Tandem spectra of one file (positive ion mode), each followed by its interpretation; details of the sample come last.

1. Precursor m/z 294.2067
[109.101, 33] C8H13+|[123.117, 34] C9H15+|[149.059, 39] C9H9O2+|[164.070, 67] C9H10NO2+|[210.132, 48]|[220.132, 72] C13H18NO2+ (loss of C4H10O)|[238.144, 80] C13H20NO3+ (loss of C4H8)|[276.195, 100] C17H26NO2+ (loss of H2O)|[276.230, 48]|[277.215, 27]
Call: Ion formula C17H28NO3+; adduct and structure open. Estimated probability 0.99. RT 618 s.

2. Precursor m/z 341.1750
[105.070, 7] C8H9+|[121.028, 3]|[149.060, 60] C9H9O2+|[177.091, 49] C11H13O2+|[191.106, 74] C12H15O2+|[219.101, 100] C13H15O3+
Call: Ion formula C21H25O4+; adduct and structure open. Likely class: Organooxygen compounds. Estimated probability 1.00. RT 670 s.

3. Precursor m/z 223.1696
[137.060, 1] C8H9O2+ (loss of C6H14)|[139.075, 4] C8H11O2+ (loss of C6H12)|[152.083, 3] C9H12O2+•|[153.091, 13] C9H13O2+ (loss of C5H10)|[166.099, 2] C10H14O2+•|[167.060, 1]|[167.107, 7] C10H15O2+ (loss of C4H8)|[181.115, 1]|[181.122, 1] C11H17O2+ (loss of C3H6)|[223.169, 100] precursor
Call: Likely formula C14H22O2 ([M+H]+, ion C14H23O2+). Estimated probability 0.97. RT 703 s.

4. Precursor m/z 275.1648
[135.080, 1] C9H11O+|[149.060, 2] C9H9O2+|[191.107, 2] C12H15O2+ (loss of C5H8O)|[201.127, 1] C14H17O+ (loss of C3H6O2)|[219.101, 2] C13H15O3+ (loss of C4H8)|[229.158, 4] C16H21O+ (loss of CH2O2)|[233.117, 2] C14H17O3+ (loss of C3H6)|[257.153, 4] C17H21O2+ (loss of H2O)|[257.190, 1]|[275.163, 100] precursor
Call: Likely formula C17H22O3 ([M+H]+, ion C17H23O3+). Estimated probability 0.80. RT 709 s.

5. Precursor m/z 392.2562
[306.181, 16] C16H24N3O3+ (loss of C5H10O)|[307.184, 60]|[308.190, 100] C20H24N2O+•|[374.243, 43] C21H32N3O3+ (loss of H2O)
Call: Likely formula C21H33N3O4 ([M+H]+, ion C21H34N3O4+). Likely class: Benzene and substituted derivatives. Estimated probability 0.93. RT 712 s.
Chance of each structure for C21H33N3O4 [M+H]+: CC(C)(C)C(=O)Nc1cc(NC(=O)C(C)(C)C)c(O)c(NC(=O)C(C)(C)C)c1 (in silico), p=0.04; CC(C)CC(=O)Nc1cc(NC(=O)CC(C)C)c(O)c(NC(=O)CC(C)C)c1 (in silico), p=0.04; CCCCC(=O)Nc1cc(NC(=O)CCCC)c(O)c(NC(=O)CCCC)c1 (in silico), p=0.03; something else, p=0.89

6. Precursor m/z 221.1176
[137.060, 2] C8H9O2+ (loss of C5H8O)|[165.055, 41] C9H9O3+ (loss of C4H8)|[179.107, 29] C11H15O2+ (loss of C2H2O)|[193.122, 2] C12H17O2+ (loss of CO)|[203.107, 3] C13H15O2+ (loss of H2O)|[221.117, 100] precursor
Call: Ion formula C13H17O3+; adduct and structure open. Estimated probability 1.00. RT 728 s.

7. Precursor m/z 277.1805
[113.060, 11] C6H9O2+|[135.080, 16] C9H11O+|[149.059, 29] C9H9O2+|[155.106, 47] C9H15O2+|[165.091, 23] C10H13O2+|[191.070, 11] C11H11O3+ (loss of C6H14)|[209.130, 13]|[221.117, 33] C13H17O3+ (loss of C4H8)|[259.169, 30] C17H23O2+ (loss of H2O)|[277.179, 100] precursor
Call: Ion formula C17H25O3+; adduct and structure open. Estimated probability 0.98. RT 729 s.

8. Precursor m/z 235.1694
[97.101, 9] C7H13+|[123.044, 8] C7H7O2+|[137.060, 10] C8H9O2+ (loss of C7H14)|[151.075, 23] C9H11O2+ (loss of C6H12)|[165.091, 28] C10H13O2+ (loss of C5H10)|[179.106, 19] C11H15O2+ (loss of C4H8)|[193.122, 9] C12H17O2+ (loss of C3H6)|[207.174, 8] C14H23O+ (loss of CO)|[217.158, 10] C15H21O+ (loss of H2O)|[235.169, 100] precursor
Call: Ion formula C15H23O2+; adduct and structure open. Estimated probability 1.00. RT 820 s.

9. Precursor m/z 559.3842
[121.065, 48] C8H9O+|[133.086, 100] C6H13O3+|[147.080, 23] C10H11O+|[149.096, 8]|[165.091, 44] C10H13O2+|[177.112, 17] C8H17O4+|[209.117, 11] C12H17O3+|[233.190, 66] C16H25O+|[259.205, 5]|[277.216, 87] C18H29O2+
Call: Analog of Nonoxynol-9 (CCCCCCCCCc1ccc(OCCOCCOCCOCCOCCOCCOCCOCCOCCO)cc1); mass difference -58.0419, -C3H6O. (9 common, 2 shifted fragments) Formula C30H54O9, [M+H]+. The link is tentative. RT 828 s.

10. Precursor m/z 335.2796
[107.070, 9] C4H11O3+|[133.086, 100]|[149.060, 3]|[151.096, 16] C6H15O4+|[177.112, 16]|[195.122, 47] C8H19O5+
Call: Likely formula C18H38O5 ([M+H]+, ion C18H39O5+). Likely class: Organooxygen compounds. Estimated probability 0.98. RT 881 s.
Chance of each structure for C18H38O5 [M+H]+: 2-[2-[2-(2-decoxyethoxy)ethoxy]ethoxy]ethanol, CCCCCCCCCCOCCOCCOCCOCCO, p=0.51; 2-[2-[2-[2-(8-methylnonoxy)ethoxy]ethoxy]ethoxy]ethanol, CC(C)CCCCCCCOCCOCCOCCOCCO, p=0.05; something else, p=0.44

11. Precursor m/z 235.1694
[95.086, 3] C7H11+|[137.060, 3] C8H9O2+ (loss of C7H14)|[147.080, 4] C10H11O+ (loss of C5H12O)|[151.075, 18] C9H11O2+ (loss of C6H12)|[161.096, 3] C11H13O+ (loss of C4H10O)|[165.091, 25] C10H13O2+ (loss of C5H10)|[175.112, 3] C12H15O+ (loss of C3H8O)|[179.107, 8] C11H15O2+ (loss of C4H8)|[217.159, 9] C15H21O+ (loss of H2O)|[235.169, 100] precursor
Call: Likely formula C15H22O2 ([M+H]+, ion C15H23O2+). Likely class: Organooxygen compounds. Estimated probability 0.98. RT 889 s.

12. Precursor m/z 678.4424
[103.039, 100] C4H7O3+|[121.065, 9] C8H9O+|[133.086, 7] C6H13O3+|[147.065, 12] C6H11O4+|[147.080, 7] C10H11O+|[165.091, 12] C10H13O2+|[209.117, 4] C12H17O3+|[233.190, 21] C16H25O+|[235.117, 6] C10H19O6+|[277.216, 34] C18H29O2+
Call: Likely formula C34H60O12 ([M+NH4]+, ion C34H64NO12+). Estimated probability 0.99. RT 900 s.
Chance of each structure for C34H60O12 [M+NH4]+: CC(C)(C)CC(C)(C)c1ccc(OCCOCCOCCOCCOCCOCCOCCOCCOCCOCC(=O)O)cc1 (in silico), p=0.14; CCCCCCCCc1ccc(OCCOCCOCCOCCOCCOCCOCCOCCOCCOCC(=O)O)cc1, p=0.14; something else, p=0.72

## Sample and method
Organism: Homo sapiens
Instrument: LTQ Orbitrap Velos
Sample metadata: time: 48 h; material: primary lung fibroblasts; method: lipidomics LC-MS/MS, HSST3 column, positive mode; treatment: icMERS-CoV infection
Study: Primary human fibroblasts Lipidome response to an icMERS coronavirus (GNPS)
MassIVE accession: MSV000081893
